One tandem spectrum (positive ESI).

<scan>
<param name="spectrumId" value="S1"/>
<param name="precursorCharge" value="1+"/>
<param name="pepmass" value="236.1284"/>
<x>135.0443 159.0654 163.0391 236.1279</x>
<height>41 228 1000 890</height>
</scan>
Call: Ion formula C13H18NO3+; adduct and structure open. Retention time: 7.1 min.
Assigned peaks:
  236.1279 = C13H18NO3+ precursor
  163.0391 = C9H7O3+
  135.0443 = C8H7O2+

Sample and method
Source given for the study: environmental samples
Mass spectrometer: Q Exactive
Run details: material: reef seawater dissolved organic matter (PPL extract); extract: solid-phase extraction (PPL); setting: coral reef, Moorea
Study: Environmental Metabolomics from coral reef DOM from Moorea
